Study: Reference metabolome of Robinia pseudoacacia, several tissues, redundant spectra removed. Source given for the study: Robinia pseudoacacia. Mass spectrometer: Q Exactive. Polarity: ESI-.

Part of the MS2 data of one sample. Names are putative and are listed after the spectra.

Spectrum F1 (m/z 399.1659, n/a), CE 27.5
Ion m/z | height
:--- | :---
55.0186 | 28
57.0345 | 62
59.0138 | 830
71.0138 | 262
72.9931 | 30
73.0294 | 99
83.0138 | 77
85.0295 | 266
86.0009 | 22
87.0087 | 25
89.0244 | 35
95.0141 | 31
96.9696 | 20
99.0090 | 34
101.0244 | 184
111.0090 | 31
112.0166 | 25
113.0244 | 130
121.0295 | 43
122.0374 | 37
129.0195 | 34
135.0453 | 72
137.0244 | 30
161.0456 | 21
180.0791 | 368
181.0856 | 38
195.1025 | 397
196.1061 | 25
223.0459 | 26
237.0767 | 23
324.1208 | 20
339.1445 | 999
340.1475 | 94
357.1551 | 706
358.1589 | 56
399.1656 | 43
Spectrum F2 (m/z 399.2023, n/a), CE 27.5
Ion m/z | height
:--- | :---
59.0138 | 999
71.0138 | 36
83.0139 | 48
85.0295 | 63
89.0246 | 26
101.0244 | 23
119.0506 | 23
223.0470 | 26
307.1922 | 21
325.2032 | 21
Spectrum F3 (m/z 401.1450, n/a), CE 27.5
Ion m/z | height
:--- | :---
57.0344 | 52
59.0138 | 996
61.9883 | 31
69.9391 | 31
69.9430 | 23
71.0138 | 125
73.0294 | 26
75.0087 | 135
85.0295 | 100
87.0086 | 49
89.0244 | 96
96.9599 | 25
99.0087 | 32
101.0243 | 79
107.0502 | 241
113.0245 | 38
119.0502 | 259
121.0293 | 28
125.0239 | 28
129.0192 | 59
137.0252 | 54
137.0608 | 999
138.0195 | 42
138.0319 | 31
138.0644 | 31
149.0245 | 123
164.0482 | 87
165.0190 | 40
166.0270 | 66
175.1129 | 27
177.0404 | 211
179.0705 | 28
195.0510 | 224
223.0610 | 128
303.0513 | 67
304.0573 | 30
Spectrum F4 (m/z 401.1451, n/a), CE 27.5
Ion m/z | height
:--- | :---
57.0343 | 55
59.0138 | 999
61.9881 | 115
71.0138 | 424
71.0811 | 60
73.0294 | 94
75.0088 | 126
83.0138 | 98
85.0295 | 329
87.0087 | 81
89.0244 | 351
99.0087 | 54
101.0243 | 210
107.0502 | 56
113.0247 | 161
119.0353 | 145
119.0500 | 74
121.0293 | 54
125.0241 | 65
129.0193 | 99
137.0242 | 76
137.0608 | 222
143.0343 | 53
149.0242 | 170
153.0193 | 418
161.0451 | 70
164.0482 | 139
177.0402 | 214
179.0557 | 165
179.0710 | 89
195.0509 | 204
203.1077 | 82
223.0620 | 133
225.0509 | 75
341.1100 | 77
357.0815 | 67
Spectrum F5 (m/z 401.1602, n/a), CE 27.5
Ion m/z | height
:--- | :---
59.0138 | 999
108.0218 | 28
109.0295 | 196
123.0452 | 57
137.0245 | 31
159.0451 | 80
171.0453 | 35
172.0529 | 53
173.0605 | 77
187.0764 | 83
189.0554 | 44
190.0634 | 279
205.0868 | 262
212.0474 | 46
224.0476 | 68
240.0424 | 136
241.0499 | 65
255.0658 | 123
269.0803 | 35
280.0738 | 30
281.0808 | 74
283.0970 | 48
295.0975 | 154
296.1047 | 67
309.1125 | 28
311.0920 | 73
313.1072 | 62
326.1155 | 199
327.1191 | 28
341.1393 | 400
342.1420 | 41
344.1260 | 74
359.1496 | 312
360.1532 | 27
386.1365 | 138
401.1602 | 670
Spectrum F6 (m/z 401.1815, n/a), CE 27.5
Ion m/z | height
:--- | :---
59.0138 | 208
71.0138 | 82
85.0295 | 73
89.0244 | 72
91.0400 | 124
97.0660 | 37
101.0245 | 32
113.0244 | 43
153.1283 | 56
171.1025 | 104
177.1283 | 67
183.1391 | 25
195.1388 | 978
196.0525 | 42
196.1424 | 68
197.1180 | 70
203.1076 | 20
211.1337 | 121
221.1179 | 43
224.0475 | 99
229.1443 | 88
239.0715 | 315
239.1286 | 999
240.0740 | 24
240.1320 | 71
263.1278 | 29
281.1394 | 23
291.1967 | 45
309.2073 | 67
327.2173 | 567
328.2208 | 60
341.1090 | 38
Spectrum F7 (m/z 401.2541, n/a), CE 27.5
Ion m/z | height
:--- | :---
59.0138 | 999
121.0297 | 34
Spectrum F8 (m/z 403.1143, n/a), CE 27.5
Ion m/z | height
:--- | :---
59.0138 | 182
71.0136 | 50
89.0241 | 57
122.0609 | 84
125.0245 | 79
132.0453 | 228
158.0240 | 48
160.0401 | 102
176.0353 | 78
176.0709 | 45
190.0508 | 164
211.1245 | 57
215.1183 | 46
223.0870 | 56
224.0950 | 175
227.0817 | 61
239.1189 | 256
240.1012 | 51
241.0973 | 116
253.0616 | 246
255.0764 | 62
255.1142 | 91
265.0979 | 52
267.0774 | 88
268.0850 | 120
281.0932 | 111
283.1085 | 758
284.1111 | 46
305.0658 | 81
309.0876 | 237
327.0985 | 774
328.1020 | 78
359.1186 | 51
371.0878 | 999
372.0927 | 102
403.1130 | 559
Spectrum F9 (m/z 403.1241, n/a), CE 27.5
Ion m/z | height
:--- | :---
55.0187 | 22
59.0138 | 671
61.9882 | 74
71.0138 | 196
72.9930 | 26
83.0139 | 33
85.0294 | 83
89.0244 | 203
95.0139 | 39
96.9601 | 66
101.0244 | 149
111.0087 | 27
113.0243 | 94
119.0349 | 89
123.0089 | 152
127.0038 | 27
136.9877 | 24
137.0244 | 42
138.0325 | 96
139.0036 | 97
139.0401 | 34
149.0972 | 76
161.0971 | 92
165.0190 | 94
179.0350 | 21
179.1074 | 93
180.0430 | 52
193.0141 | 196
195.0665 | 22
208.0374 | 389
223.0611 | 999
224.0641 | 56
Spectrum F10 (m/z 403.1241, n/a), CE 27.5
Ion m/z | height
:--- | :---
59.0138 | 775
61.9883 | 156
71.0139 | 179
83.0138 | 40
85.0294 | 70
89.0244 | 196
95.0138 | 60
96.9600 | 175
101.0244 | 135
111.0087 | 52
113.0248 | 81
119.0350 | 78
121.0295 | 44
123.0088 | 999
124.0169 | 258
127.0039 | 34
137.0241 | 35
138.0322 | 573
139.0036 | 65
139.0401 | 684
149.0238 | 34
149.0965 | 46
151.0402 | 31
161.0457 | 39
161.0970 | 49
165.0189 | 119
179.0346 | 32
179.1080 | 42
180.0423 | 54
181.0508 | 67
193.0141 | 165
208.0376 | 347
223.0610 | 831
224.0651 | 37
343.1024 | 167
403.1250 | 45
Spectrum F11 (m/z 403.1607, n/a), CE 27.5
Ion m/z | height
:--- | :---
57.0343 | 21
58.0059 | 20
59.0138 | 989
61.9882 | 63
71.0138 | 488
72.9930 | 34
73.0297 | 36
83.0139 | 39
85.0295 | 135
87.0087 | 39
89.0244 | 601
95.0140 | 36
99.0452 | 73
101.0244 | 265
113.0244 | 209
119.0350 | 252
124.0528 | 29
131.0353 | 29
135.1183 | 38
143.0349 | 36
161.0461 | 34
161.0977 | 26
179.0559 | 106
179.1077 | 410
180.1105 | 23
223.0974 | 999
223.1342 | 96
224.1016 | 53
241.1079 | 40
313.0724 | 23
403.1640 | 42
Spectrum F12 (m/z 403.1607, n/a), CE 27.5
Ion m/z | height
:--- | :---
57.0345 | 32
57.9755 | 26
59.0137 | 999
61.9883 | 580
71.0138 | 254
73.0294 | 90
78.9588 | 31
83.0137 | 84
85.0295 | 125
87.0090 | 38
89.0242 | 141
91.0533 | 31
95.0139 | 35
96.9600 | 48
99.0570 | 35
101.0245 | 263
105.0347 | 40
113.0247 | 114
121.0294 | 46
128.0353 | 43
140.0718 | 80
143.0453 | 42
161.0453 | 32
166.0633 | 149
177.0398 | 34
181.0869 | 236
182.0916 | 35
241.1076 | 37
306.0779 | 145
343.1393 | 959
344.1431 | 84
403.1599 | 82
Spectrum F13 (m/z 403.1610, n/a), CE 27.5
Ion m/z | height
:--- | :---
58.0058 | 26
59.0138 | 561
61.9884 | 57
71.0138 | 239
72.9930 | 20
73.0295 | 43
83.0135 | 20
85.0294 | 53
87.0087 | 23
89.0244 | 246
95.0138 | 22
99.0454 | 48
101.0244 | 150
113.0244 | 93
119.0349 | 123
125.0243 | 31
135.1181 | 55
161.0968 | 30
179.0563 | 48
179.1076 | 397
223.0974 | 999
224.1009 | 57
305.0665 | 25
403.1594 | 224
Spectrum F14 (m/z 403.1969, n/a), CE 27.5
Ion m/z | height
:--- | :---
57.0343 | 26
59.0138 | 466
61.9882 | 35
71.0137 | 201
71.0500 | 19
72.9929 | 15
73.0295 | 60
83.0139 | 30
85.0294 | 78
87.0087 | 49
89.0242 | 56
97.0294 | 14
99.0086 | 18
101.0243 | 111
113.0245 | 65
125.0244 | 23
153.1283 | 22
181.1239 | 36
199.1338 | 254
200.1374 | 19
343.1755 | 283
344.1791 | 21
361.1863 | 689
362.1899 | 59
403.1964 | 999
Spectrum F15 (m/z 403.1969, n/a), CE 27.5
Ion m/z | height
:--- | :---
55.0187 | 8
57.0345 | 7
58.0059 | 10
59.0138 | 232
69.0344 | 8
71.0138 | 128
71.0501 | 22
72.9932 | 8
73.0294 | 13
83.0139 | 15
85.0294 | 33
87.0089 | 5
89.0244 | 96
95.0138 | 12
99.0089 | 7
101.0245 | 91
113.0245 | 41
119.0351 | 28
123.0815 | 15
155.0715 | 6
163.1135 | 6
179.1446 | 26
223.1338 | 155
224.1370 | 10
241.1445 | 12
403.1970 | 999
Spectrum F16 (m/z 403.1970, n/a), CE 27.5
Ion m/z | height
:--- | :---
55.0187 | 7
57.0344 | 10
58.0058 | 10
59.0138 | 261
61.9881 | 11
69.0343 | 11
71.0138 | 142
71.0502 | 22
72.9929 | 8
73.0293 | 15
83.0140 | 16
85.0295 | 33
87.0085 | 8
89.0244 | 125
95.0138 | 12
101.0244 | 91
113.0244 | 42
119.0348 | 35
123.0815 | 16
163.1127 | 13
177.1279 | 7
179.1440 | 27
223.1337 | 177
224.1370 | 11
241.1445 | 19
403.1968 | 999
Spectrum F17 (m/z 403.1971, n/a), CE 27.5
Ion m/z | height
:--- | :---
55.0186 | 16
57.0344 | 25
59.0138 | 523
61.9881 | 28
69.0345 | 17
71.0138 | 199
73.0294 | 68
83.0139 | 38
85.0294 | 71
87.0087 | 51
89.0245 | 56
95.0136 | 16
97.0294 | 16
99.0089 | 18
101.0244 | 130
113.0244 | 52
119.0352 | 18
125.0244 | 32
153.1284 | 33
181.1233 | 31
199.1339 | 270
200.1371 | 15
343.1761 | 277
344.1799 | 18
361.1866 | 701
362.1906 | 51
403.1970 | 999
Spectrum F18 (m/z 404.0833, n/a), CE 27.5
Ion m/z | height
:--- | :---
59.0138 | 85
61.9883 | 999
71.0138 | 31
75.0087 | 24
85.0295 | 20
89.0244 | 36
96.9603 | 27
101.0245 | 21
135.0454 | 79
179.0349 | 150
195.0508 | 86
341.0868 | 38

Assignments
F1 (399.1659): Composition C19H27O9-; not identified further.
Peak assignments: 399.1656 = C19H27O9- (precursor) | 357.1551 = C17H25O8- (C2H2O lost) | 339.1445 = C17H23O7- (C2H4O2 lost) | 195.1025 = C11H15O3- | 180.0791 = C10H12O3-• | 135.0453 = C8H7O2- | 121.0295 = C7H5O2- | 113.0244 = C5H5O3- | 101.0244 = C4H5O3- | 85.0295 = C4H5O2- | 83.0138 = C4H3O2- | 73.0294 = C3H5O2- | 71.0138 = C3H3O2- | 59.0138 = C2H3O2- | 57.0345 = C3H5O-
F2 (399.2023): Best ion formula, uncertain: C20H31O8-.
Peak assignments: 85.0295 = C4H5O2- | 83.0139 = C4H3O2- | 59.0138 = C2H3O2-
F3 (401.1450): Composition C18H25O10-; not identified further.
Peak assignments: 303.0513 = C15H11O7- (C3H14O3 lost) | 223.0610 = C11H11O5- | 195.0510 = C6H11O7- | 177.0404 = C6H9O6- | 165.0190 = C8H5O4- | 149.0245 = C8H5O3- | 137.0608 = C8H9O2- | 137.0252 = C7H5O3- | 129.0192 = C5H5O4- | 119.0502 = C8H7O- | 107.0502 = C7H7O- | 101.0243 = C4H5O3- | 89.0244 = C3H5O3- | 87.0086 = C3H3O3- | 85.0295 = C4H5O2- | 75.0087 = C2H3O3- | 71.0138 = C3H3O2- | 59.0138 = C2H3O2- | 57.0344 = C3H5O-
F4 (401.1451): Composition C18H25O10-; not identified further.
Peak assignments: 223.0620 = C11H11O5- | 203.1077 = C13H15O2- | 195.0509 = C6H11O7- | 179.0710 = C10H11O3- | 179.0557 = C6H11O6- | 177.0402 = C6H9O6- | 164.0482 = C9H8O3-• | 161.0451 = C6H9O5- | 153.0193 = C7H5O4- | 149.0242 = C8H5O3- | 143.0343 = C6H7O4- | 137.0608 = C8H9O2- | 137.0242 = C7H5O3- | 129.0193 = C5H5O4- | 125.0241 = C6H5O3- | 121.0293 = C7H5O2- | 119.0500 = C8H7O- | 119.0353 = C4H7O4- | 113.0247 = C5H5O3- | 107.0502 = C7H7O- | 101.0243 = C4H5O3- | 99.0087 = C4H3O3- | 89.0244 = C3H5O3- | 87.0087 = C3H3O3- | 85.0295 = C4H5O2- | 83.0138 = C4H3O2- | 75.0088 = C2H3O3- | 73.0294 = C3H5O2- | 71.0138 = C3H3O2- | 59.0138 = C2H3O2- | 57.0343 = C3H5O-
F5 (401.1602): Composition C22H25O7-; not identified further.
Peak assignments: 401.1602 = C22H25O7- (precursor) | 386.1365 = C21H22O7-• | 359.1496 = C20H23O6- (C2H2O lost) | 341.1393 = C20H21O5- (C2H4O2 lost) | 326.1155 = C19H18O5-• | 311.0920 = C18H15O5- (C4H10O2 lost) | 295.0975 = C18H15O4- | 255.0658 = C15H11O4- | 240.0424 = C14H8O4-• | 205.0868 = C12H13O3- | 190.0634 = C11H10O3-• | 189.0554 = C11H9O3- | 187.0764 = C12H11O2- | 173.0605 = C11H9O2- | 159.0451 = C10H7O2- | 123.0452 = C7H7O2- | 109.0295 = C6H5O2- | 59.0138 = C2H3O2-
F6 (401.1815): C19H29O9-; most likely C19H30O9 as [M-H]-. No structure assigned.
Peak assignments: 239.1286 = C13H19O4- | 229.1443 = C12H21O4- | 221.1179 = C13H17O3- | 211.1337 = C12H19O3- | 197.1180 = C11H17O3- | 195.1388 = C12H19O2- | 177.1283 = C12H17O- | 171.1025 = C9H15O3- | 153.1283 = C10H17O- | 113.0244 = C5H5O3- | 91.0400 = C3H7O3- | 89.0244 = C3H5O3- | 85.0295 = C4H5O2- | 71.0138 = C3H3O2- | 59.0138 = C2H3O2-
F7 (401.2541): Composition C21H37O7-; not identified further.
Peak assignments: 59.0138 = C2H3O2-
F8 (403.1143): C19H19N2O8-; most likely C19H20N2O8 as [M-H]-. No structure assigned.
Peak assignments: 403.1130 = C19H19N2O8- (precursor) | 371.0878 = C18H15N2O7- (CH4O lost) | 327.0985 = C17H15N2O5- (C2H4O3 lost) | 309.0876 = C17H13N2O4- (C2H6O4 lost) | 283.1085 = C16H15N2O3- | 281.0932 = C16H13N2O3- | 268.0850 = C15H12N2O3-• | 267.0774 = C15H11N2O3- | 265.0979 = C16H13N2O2- | 255.1142 = C15H15N2O2- | 253.0616 = C14H9N2O3- | 239.1189 = C15H15N2O- | 224.0950 = C14H12N2O-• | 211.1245 = C14H15N2- | 190.0508 = C10H8NO3- | 176.0353 = C9H6NO3- | 160.0401 = C9H6NO2- | 132.0453 = C8H6NO- | 125.0245 = C6H5O3- | 122.0609 = C7H8NO- | 89.0241 = C3H5O3- | 71.0136 = C3H3O2- | 59.0138 = C2H3O2-
F9 (403.1241): C17H23O11-; most likely C17H24O11 as [M-H]-. No structure assigned.
Peak assignments: 223.0611 = C11H11O5- | 208.0374 = C10H8O5-• | 193.0141 = C9H5O5- | 179.1074 = C11H15O2- | 165.0190 = C8H5O4- | 161.0971 = C11H13O- | 149.0972 = C10H13O- | 137.0244 = C7H5O3- | 119.0349 = C4H7O4- | 113.0243 = C5H5O3- | 101.0244 = C4H5O3- | 89.0244 = C3H5O3- | 85.0294 = C4H5O2- | 71.0138 = C3H3O2- | 59.0138 = C2H3O2-
F10 (403.1241): Composition C17H23O11-; not identified further.
Peak assignments: 403.1250 = C17H23O11- (precursor) | 223.0610 = C11H11O5- | 208.0376 = C10H8O5-• | 193.0141 = C9H5O5- | 181.0508 = C9H9O4- | 179.1080 = C11H15O2- | 165.0189 = C8H5O4- | 161.0970 = C11H13O- | 149.0965 = C10H13O- | 139.0401 = C7H7O3- | 138.0322 = C7H6O3-• | 124.0169 = C6H4O3-• | 121.0295 = C7H5O2- | 119.0350 = C4H7O4- | 113.0248 = C5H5O3- | 111.0087 = C5H3O3- | 101.0244 = C4H5O3- | 95.0138 = C5H3O2- | 89.0244 = C3H5O3- | 85.0294 = C4H5O2- | 83.0138 = C4H3O2- | 71.0139 = C3H3O2- | 59.0138 = C2H3O2-
F11 (403.1607): Level 3: related to the [M-H]- ion of Hydroxytyrosol 1-O-glucoside, OCC1OC(OCCc2ccc(O)c(O)c2)C(O)C(O)C1O, with +C4H8O2 (+88.0524 Da). Ion C18H27O10-, neutral C18H28O10. The formula is firmer than the structure.
Peak assignments: 403.1640 = C18H27O10- (precursor) | 241.1079 = C12H17O5- | 223.0974 = C12H15O4- | 179.0559 = C6H11O6- | 161.0461 = C6H9O5- | 143.0349 = C6H7O4- | 131.0353 = C5H7O4- | 119.0350 = C4H7O4- | 113.0244 = C5H5O3- | 101.0244 = C4H5O3- | 95.0140 = C5H3O2- | 89.0244 = C3H5O3- | 87.0087 = C3H3O3- | 85.0295 = C4H5O2- | 83.0139 = C4H3O2- | 73.0297 = C3H5O2- | 72.9930 = C2HO3- | 71.0138 = C3H3O2- | 59.0138 = C2H3O2- | 57.0343 = C3H5O-
F12 (403.1607): Composition C18H27O10-; not identified further.
Peak assignments: 403.1599 = C18H27O10- (precursor) | 343.1393 = C16H23O8- (C2H4O2 lost) | 181.0869 = C10H13O3- | 166.0633 = C9H10O3-• | 121.0294 = C7H5O2- | 113.0247 = C5H5O3- | 105.0347 = C7H5O- | 101.0245 = C4H5O3- | 89.0242 = C3H5O3- | 85.0295 = C4H5O2- | 83.0137 = C4H3O2- | 73.0294 = C3H5O2- | 71.0138 = C3H3O2- | 59.0137 = C2H3O2-
F13 (403.1610): Composition C18H27O10-; not identified further.
Peak assignments: 403.1594 = C18H27O10- (precursor) | 223.0974 = C12H15O4- | 179.1076 = C11H15O2- | 179.0563 = C6H11O6- | 135.1181 = C10H15- | 119.0349 = C4H7O4- | 113.0244 = C5H5O3- | 101.0244 = C4H5O3- | 99.0454 = C5H7O2- | 89.0244 = C3H5O3- | 85.0294 = C4H5O2- | 73.0295 = C3H5O2- | 71.0138 = C3H3O2- | 59.0138 = C2H3O2-
F14 (403.1969): Composition C19H31O9-; not identified further.
Peak assignments: 403.1964 = C19H31O9- (precursor) | 361.1863 = C17H29O8- (C2H2O lost) | 199.1338 = C11H19O3- | 181.1239 = C11H17O2- | 113.0245 = C5H5O3- | 101.0243 = C4H5O3- | 89.0242 = C3H5O3- | 87.0087 = C3H3O3- | 85.0294 = C4H5O2- | 83.0139 = C4H3O2- | 73.0295 = C3H5O2- | 71.0137 = C3H3O2- | 59.0138 = C2H3O2-
F15 (403.1969): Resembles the [M-H]- spectrum of 12:4+3O fatty acyl hexoside (O=C(O)CC1CCC(=O)C1CC=CCCOC1OC(CO)C(O)C(O)C1O, m/z 387.1661); the precursor differs by +CH4. That gives C19H32O9 ([M-H]-). The link is tentative.
Peak assignments: 403.1970 = C19H31O9- (precursor) | 223.1338 = C13H19O3- | 179.1446 = C12H19O- | 163.1135 = C11H15O- | 119.0351 = C4H7O4- | 113.0245 = C5H5O3- | 101.0245 = C4H5O3- | 95.0138 = C5H3O2- | 89.0244 = C3H5O3- | 85.0294 = C4H5O2- | 83.0139 = C4H3O2- | 73.0294 = C3H5O2- | 71.0501 = C4H7O- | 71.0138 = C3H3O2- | 59.0138 = C2H3O2- | 57.0345 = C3H5O- | 55.0187 = C3H3O-
F16 (403.1970): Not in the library, but it fragments like 12:4+3O fatty acyl hexoside (O=C(O)CC1CCC(=O)C1CC=CCCOC1OC(CO)C(O)C(O)C1O) offset by +16.0313 = +CH4. Formula C19H32O9, [M-H]-. The formula is firmer than the structure.
Peak assignments: 403.1968 = C19H31O9- (precursor) | 223.1337 = C13H19O3- | 179.1440 = C12H19O- | 163.1127 = C11H15O- | 119.0348 = C4H7O4- | 113.0244 = C5H5O3- | 101.0244 = C4H5O3- | 95.0138 = C5H3O2- | 89.0244 = C3H5O3- | 85.0295 = C4H5O2- | 83.0140 = C4H3O2- | 73.0293 = C3H5O2- | 71.0502 = C4H7O- | 71.0138 = C3H3O2- | 59.0138 = C2H3O2- | 57.0344 = C3H5O- | 55.0187 = C3H3O-
F17 (403.1971): Composition C19H31O9-; not identified further.
Peak assignments: 403.1970 = C19H31O9- (precursor) | 361.1866 = C17H29O8- (C2H2O lost) | 343.1761 = C17H27O7- (C2H4O2 lost) | 199.1339 = C11H19O3- | 181.1233 = C11H17O2- | 153.1284 = C10H17O- | 125.0244 = C6H5O3- | 113.0244 = C5H5O3- | 101.0244 = C4H5O3- | 89.0245 = C3H5O3- | 87.0087 = C3H3O3- | 85.0294 = C4H5O2- | 83.0139 = C4H3O2- | 73.0294 = C3H5O2- | 71.0138 = C3H3O2- | 59.0138 = C2H3O2-
F18 (404.0833): Precursor ion composition C15H18NO12-; no structure assigned.
Peak assignments: 195.0508 = C6H11O7- | 179.0349 = C9H7O4- | 135.0454 = C8H7O2- | 59.0138 = C2H3O2-
